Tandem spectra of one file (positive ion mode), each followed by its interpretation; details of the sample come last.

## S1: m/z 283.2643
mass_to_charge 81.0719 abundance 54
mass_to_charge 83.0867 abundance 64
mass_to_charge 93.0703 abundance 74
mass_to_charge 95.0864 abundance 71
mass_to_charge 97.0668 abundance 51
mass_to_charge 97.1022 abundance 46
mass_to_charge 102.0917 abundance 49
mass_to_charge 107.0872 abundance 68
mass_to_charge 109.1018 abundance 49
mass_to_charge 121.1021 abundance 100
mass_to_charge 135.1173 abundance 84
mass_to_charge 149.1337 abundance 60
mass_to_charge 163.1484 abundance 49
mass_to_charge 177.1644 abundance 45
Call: The ion is C18H35O2+. RT = 513 s.
Fragment ions: m/z 81.0719 C6H9+; m/z 83.0867 C6H11+; m/z 93.0703 C7H9+ (loss of C11H26O2); m/z 95.0864 C7H11+ (loss of C11H24O2); m/z 97.0668 C6H9O+ (loss of C12H26O); m/z 97.1022 C7H13+ (loss of C11H22O2); m/z 107.0872 C8H11+ (loss of C10H24O2); m/z 109.1018 C8H13+ (loss of C10H22O2); m/z 121.1021 C9H13+ (loss of C9H22O2); m/z 135.1173 C10H15+ (loss of C8H20O2); m/z 149.1337 C11H17+ (loss of C7H18O2)

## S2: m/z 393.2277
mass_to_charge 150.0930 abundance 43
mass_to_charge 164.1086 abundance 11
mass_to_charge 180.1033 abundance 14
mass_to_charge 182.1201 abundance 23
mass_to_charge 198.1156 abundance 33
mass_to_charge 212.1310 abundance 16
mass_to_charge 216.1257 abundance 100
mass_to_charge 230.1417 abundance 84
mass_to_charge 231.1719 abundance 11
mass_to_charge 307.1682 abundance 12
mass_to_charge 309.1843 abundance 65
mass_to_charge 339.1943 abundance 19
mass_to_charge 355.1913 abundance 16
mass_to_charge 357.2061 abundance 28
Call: C17H33N2O8+; most likely C17H32N2O8 as [M+H]+. No structure assigned. Class: Carboxylic acids and derivatives. RT = 79 s.
Fragment ions: m/z 150.0930 C9H12NO+; m/z 164.1086 C10H14NO+; m/z 180.1033 C10H14NO2+; m/z 182.1201 C10H16NO2+; m/z 216.1257 C10H18NO4+ (loss of C7H15NO4); m/z 231.1719 C11H23N2O3+ (loss of C6H10O5); m/z 307.1682 C16H23N2O4+ (loss of CH10O4); m/z 309.1843 C16H25N2O4+ (loss of CH8O4); m/z 339.1943 C17H27N2O5+ (loss of 3 H2O); m/z 357.2061 C17H29N2O6+ (loss of 2 H2O)

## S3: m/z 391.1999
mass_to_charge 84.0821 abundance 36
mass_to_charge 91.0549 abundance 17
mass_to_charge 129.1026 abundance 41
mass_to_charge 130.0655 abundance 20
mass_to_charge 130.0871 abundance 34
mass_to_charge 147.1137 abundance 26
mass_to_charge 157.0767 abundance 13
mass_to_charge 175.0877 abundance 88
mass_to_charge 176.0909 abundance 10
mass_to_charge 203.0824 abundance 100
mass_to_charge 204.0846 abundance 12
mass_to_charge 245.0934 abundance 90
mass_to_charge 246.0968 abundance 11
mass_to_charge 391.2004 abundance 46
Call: C19H27N4O5+; most likely C19H26N4O5 as [M+H]+. No structure assigned. Class: Carboxylic acids and derivatives. RT = 46 s.
Chance of each structure for C19H26N4O5 [M+H]+: NCCCCC(NC(=O)CC1NC(=O)C(Cc2ccccc2)NC1=O)C(=O)O (in silico), p=19%; something else, p=81%
Fragment ions: m/z 84.0821 C5H10N+; m/z 91.0549 C7H7+; m/z 129.1026 C6H13N2O+; m/z 130.0655 C9H8N+; m/z 130.0871 C6H12NO2+; m/z 147.1137 C6H15N2O2+; m/z 157.0767 C10H9N2+; m/z 175.0877 C10H11N2O+; m/z 203.0824 C11H11N2O2+ (loss of C8H16N2O3); m/z 245.0934 C13H13N2O3+ (loss of C6H14N2O2); m/z 391.2004 precursor

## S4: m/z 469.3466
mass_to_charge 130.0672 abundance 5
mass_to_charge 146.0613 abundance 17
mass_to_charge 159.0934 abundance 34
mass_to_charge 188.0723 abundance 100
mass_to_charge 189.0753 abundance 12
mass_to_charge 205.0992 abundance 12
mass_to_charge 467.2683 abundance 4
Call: C29H45N2O3+; most likely C29H44N2O3 as [M+H]+. No structure assigned. Class: Carboxylic acids and derivatives. RT = 495 s.
Fragment ions: m/z 130.0672 C9H8N+; m/z 146.0613 C9H8NO+; m/z 159.0934 C10H11N2+; m/z 188.0723 C11H10NO2+; m/z 205.0992 C11H13N2O2+

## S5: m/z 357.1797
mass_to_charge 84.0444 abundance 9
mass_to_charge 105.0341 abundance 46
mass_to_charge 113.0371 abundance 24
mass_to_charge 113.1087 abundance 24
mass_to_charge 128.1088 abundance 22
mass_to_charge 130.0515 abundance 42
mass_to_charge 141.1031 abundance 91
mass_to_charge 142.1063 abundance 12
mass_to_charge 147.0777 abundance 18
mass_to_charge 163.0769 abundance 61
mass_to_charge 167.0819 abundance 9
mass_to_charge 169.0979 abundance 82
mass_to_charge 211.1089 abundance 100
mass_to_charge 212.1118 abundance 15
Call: C15H25N4O6+; most likely C15H24N4O6 as [M+H]+. No structure assigned. Class: Carboxylic acids and derivatives. RT = 52 s.
Chance of each structure for C15H24N4O6 [M+H]+: CC(C)CC1NC(=O)C(CC(=O)NC(CCC(N)=O)C(=O)O)NC1=O (in silico), p=15%; something else, p=85%
Fragment ions: m/z 84.0444 C4H6NO+; m/z 105.0341 C7H5O+; m/z 113.0371 C9H5+; m/z 113.1087 C6H13N2+; m/z 128.1088 C7H14NO+; m/z 130.0515 C5H8NO3+; m/z 141.1031 C7H13N2O+; m/z 147.0777 C5H11N2O3+; m/z 163.0769 C10H11O2+ (loss of C5H14N4O4); m/z 167.0819 C8H11N2O2+ (loss of C7H14N2O4); m/z 169.0979 C8H13N2O2+ (loss of C7H12N2O4); m/z 211.1089 C10H15N2O3+ (loss of C5H10N2O3)

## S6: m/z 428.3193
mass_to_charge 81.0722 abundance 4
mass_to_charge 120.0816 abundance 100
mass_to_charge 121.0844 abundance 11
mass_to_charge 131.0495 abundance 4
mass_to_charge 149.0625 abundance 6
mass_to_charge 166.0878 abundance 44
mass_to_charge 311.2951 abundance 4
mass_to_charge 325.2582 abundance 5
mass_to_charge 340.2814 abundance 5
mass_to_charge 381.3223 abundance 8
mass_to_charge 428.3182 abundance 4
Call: Tentative: FA 18:2 amide of phenylalanine (C27H41NO3, [M+H]+). Double-bond position and branching are not determined. RT = 486 s.
Fragment ions: m/z 120.0816 C8H10N+; m/z 131.0495 C9H7O+; m/z 166.0878 C9H12NO2+; m/z 428.3182 precursor

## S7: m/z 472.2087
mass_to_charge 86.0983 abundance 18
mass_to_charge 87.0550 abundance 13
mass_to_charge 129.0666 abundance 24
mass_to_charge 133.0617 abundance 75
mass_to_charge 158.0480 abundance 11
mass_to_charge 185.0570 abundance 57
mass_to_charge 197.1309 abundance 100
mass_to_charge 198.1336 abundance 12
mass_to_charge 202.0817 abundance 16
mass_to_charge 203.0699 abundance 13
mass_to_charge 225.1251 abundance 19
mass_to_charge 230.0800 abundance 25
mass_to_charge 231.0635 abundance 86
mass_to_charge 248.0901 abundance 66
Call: C19H30N5O9+; most likely C19H29N5O9 as [M+H]+. No structure assigned. RT = 64 s.
Fragment ions: m/z 86.0983 C5H12N+; m/z 87.0550 C3H7N2O+; m/z 129.0666 C5H9N2O2+; m/z 133.0617 C4H9N2O3+; m/z 185.0570 C7H9N2O4+; m/z 202.0817 C7H12N3O4+; m/z 203.0699 C12H11O3+; m/z 225.1251 C11H17N2O3+

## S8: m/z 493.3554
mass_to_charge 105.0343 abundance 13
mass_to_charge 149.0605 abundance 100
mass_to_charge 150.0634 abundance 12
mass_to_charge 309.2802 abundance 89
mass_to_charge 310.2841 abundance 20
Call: C29H49O6+; most likely C29H48O6 as [M+H]+. No structure assigned. RT = 516 s.
Chance of each structure for C29H48O6 [M+H]+: CCCCCCC(O)CCCCCCCCCCC(=O)OCCOCCOC(=O)c1ccccc1 (in silico), p=20%; something else, p=80%
Fragment ions: m/z 105.0343 C7H5O+; m/z 149.0605 C9H9O2+; m/z 309.2802 C20H37O2+ (loss of C9H12O4)

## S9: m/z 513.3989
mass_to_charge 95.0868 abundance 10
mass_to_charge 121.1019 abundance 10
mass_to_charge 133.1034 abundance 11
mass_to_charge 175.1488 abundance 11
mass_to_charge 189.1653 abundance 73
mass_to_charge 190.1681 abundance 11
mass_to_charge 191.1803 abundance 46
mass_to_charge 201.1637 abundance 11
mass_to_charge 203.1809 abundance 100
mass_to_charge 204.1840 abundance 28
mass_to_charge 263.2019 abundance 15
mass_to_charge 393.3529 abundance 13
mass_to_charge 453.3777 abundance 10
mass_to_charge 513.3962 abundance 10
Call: The ion is C33H53O4+. Class: Prenol lipids. RT = 532 s.
Fragment ions: m/z 95.0868 C7H11+; m/z 121.1019 C9H13+; m/z 133.1034 C10H13+; m/z 175.1488 C13H19+; m/z 189.1653 C14H21+; m/z 191.1803 C14H23+; m/z 201.1637 C15H21+; m/z 203.1809 C15H23+; m/z 263.2019 C17H27O2+; m/z 393.3529 C29H45+ (loss of C4H8O4); m/z 453.3777 C31H49O2+ (loss of C2H4O2); m/z 513.3962 precursor

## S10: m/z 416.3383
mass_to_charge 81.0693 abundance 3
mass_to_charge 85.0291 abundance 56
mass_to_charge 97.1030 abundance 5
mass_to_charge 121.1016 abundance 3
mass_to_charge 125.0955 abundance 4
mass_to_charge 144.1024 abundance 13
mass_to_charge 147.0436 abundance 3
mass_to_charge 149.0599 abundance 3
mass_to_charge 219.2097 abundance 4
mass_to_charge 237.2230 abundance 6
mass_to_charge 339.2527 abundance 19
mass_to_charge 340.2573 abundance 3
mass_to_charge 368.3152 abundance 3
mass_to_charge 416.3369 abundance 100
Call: Level 3: CAR 16:0;O | C23H45NO5 | [M+H]+. RT = 336 s.
Fragment ions: m/z 81.0693 C6H9+; m/z 85.0291 C4H5O2+; m/z 97.1030 C7H13+; m/z 121.1016 C9H13+; m/z 125.0955 C8H13O+; m/z 144.1024 C7H14NO2+; m/z 147.0436 C9H7O2+; m/z 149.0599 C9H9O2+; m/z 219.2097 C16H27+ (loss of C7H19NO5); m/z 237.2230 C16H29O+ (loss of C7H17NO4); m/z 339.2527 C20H35O4+ (loss of C3H11NO); m/z 368.3152 C22H42NO3+ (loss of CH4O2); m/z 416.3369 precursor

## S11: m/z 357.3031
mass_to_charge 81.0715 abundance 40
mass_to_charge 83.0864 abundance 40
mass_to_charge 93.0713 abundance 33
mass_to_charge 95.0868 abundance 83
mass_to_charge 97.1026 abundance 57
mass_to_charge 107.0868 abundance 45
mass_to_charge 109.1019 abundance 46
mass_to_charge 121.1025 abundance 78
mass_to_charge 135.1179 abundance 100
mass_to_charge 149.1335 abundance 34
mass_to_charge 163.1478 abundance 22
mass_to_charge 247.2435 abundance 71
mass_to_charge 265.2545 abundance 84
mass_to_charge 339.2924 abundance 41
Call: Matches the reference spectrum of MG 18:1: C21H40O4, ion [M+H]+. RT = 487 s.
Fragment ions: m/z 81.0715 C6H9+; m/z 83.0864 C6H11+; m/z 93.0713 C7H9+; m/z 95.0868 C7H11+; m/z 97.1026 C7H13+; m/z 107.0868 C8H11+; m/z 109.1019 C8H13+; m/z 121.1025 C9H13+; m/z 135.1179 C10H15+; m/z 149.1335 C11H17+; m/z 163.1478 C12H19+ (loss of C9H22O4); m/z 247.2435 C18H31+ (loss of C3H10O4); m/z 265.2545 C18H33O+ (loss of C3H8O3); m/z 339.2924 C21H39O3+ (loss of H2O)

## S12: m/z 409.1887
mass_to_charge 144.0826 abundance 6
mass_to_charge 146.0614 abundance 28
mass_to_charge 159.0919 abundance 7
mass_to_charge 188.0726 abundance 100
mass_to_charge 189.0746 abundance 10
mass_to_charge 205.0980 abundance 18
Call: The ion is C22H25N4O4+. Class: Indoles and derivatives. RT = 57 s.
Chance of each structure for C11H12N2O2 [2M+H]+: Tryptophan, NC(Cc1c[nH]c2ccccc12)C(=O)O, p=30%; something else, p=70%
Fragment ions: m/z 144.0826 C10H10N+; m/z 146.0614 C9H8NO+; m/z 159.0919 C10H11N2+; m/z 188.0726 C11H10NO2+; m/z 205.0980 C11H13N2O2+

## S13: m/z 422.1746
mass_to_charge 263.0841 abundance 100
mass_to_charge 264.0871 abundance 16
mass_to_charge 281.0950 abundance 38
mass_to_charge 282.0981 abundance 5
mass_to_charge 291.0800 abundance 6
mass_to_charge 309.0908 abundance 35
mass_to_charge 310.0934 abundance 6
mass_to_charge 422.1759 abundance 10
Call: C23H24N3O5+; most likely C23H23N3O5 as [M+H]+. No structure assigned. Class: Harmala alkaloids. RT = 325 s.
Chance of each structure for C23H23N3O5 [M+H]+: CC(C)CC(NC(=O)c1cc2c([nH]c3ccccc32)c(-c2ccc(CO)o2)n1)C(=O)O (in silico), p=11%; CCC(C)C(NC(=O)c1cc2c([nH]c3ccccc32)c(-c2ccc(CO)o2)n1)C(=O)O (in silico), p=8%; something else, p=81%

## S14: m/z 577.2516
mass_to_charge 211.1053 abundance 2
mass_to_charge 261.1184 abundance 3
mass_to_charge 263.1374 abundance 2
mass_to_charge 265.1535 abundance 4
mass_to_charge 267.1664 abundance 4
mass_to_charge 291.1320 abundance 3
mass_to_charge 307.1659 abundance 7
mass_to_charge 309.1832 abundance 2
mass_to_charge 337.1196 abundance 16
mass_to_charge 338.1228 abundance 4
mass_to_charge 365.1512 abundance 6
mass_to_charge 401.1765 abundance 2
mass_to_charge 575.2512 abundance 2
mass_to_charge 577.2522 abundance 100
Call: Ion C33H35F2N2O5+; neutral C33H34F2N2O5, RDBE 17; structure open. RT = 210 s.
Fragment ions: m/z 211.1053 C11H13F2N2+; m/z 267.1664 C15H21F2N2+; m/z 577.2522 precursor

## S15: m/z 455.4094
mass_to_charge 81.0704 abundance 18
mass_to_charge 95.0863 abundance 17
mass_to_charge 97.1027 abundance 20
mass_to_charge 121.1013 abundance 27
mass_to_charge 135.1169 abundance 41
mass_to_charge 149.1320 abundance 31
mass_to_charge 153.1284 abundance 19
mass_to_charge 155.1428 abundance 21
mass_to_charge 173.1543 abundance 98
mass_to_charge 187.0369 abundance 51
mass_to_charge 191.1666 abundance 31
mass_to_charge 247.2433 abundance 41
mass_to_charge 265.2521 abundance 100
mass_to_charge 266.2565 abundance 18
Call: C28H55O4+; most likely C28H54O4 as [M+H]+. No structure assigned. Class: Fatty Acyls. RT = 608 s.
Fragment ions: m/z 81.0704 C6H9+; m/z 95.0863 C7H11+; m/z 97.1027 C7H13+; m/z 121.1013 C9H13+; m/z 135.1169 C10H15+; m/z 149.1320 C11H17+; m/z 153.1284 C10H17O+; m/z 155.1428 C10H19O+; m/z 173.1543 C10H21O2+; m/z 191.1666 C10H23O3+; m/z 247.2433 C18H31+; m/z 265.2521 C18H33O+ (loss of C10H22O3)

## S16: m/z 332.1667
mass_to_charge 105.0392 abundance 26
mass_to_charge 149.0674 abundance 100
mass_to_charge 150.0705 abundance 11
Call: The ion is C16H27ClNO4+. RT = 266 s

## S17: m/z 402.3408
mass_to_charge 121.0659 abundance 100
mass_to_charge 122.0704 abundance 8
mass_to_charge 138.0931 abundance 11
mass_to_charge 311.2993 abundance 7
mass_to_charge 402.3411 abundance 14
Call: C26H44NO2+; most likely C26H43NO2 as [M+H]+. No structure assigned. Class: Phenols. RT = 496 s.
Fragment ions: m/z 121.0659 C8H9O+; m/z 138.0931 C8H12NO+; m/z 311.2993 C20H39O2+ (loss of C6H5N); m/z 402.3411 precursor

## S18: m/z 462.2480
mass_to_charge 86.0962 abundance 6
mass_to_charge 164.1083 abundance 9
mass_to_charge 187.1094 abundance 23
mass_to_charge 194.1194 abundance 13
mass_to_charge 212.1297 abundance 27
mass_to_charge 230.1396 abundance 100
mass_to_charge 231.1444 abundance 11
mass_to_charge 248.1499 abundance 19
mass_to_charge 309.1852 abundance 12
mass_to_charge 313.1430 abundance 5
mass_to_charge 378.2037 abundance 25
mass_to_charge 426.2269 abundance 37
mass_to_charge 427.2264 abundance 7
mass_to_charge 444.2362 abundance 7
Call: C20H36N3O9+; most likely C20H35N3O9 as [M+H]+. No structure assigned. Class: Carboxylic acids and derivatives. RT = 51 s.
Chance of each structure for C20H35N3O9 [M+H]+: CCC(C)C(NCC(=O)C(O)C(O)C(O)CO)C(=O)N1CCCC1C(=O)NC(C)C(=O)O (in silico), p=9%; CC(C)CC(NCC(=O)C(O)C(O)C(O)CO)C(=O)N1CCCC1C(=O)NC(C)C(=O)O (in silico), p=9%; something else, p=82%
Fragment ions: m/z 86.0962 C5H12N+; m/z 164.1083 C10H14NO+; m/z 187.1094 C8H15N2O3+; m/z 194.1194 C11H16NO2+; m/z 212.1297 C11H18NO3+; m/z 230.1396 C11H20NO4+; m/z 248.1499 C11H22NO5+; m/z 378.2037 C19H28N3O5+ (loss of CH8O4); m/z 426.2269 C20H32N3O7+ (loss of 2 H2O); m/z 444.2362 C20H34N3O8+ (loss of H2O)

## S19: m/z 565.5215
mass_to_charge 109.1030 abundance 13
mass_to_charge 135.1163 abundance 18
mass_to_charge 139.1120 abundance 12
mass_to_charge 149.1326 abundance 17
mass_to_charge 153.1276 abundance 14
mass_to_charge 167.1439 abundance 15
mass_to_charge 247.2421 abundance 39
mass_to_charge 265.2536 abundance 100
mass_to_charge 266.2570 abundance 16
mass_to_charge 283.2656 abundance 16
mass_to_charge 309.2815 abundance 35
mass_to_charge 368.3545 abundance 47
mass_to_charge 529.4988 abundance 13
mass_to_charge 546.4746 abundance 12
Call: The ion is C36H69O4+. RT = 515 s.
Fragment ions: m/z 109.1030 C8H13+; m/z 135.1163 C10H15+; m/z 139.1120 C9H15O+; m/z 149.1326 C11H17+; m/z 153.1276 C10H17O+; m/z 167.1439 C11H19O+; m/z 247.2421 C18H31+; m/z 265.2536 C18H33O+; m/z 283.2656 C18H35O2+; m/z 309.2815 C20H37O2+; m/z 529.4988 C36H65O2+ (loss of 2 H2O)

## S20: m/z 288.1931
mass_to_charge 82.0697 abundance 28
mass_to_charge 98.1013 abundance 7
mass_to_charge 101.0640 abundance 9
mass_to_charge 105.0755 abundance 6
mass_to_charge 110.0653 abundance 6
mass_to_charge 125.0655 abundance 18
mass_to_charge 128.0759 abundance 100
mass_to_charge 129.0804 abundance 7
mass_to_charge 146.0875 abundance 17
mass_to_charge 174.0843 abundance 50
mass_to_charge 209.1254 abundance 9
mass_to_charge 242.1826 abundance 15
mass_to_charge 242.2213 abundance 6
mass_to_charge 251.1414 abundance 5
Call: Unknown. RT = 208 s

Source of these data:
Sample origin: Homo sapiens
Acquired on: maXis
Preparation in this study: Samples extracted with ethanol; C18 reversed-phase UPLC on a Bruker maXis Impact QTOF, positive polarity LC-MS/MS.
Clinical group: healthy late preterm infant
Method: C18 RP-UPLC maXis Impact positive mode
Material: feces
Repository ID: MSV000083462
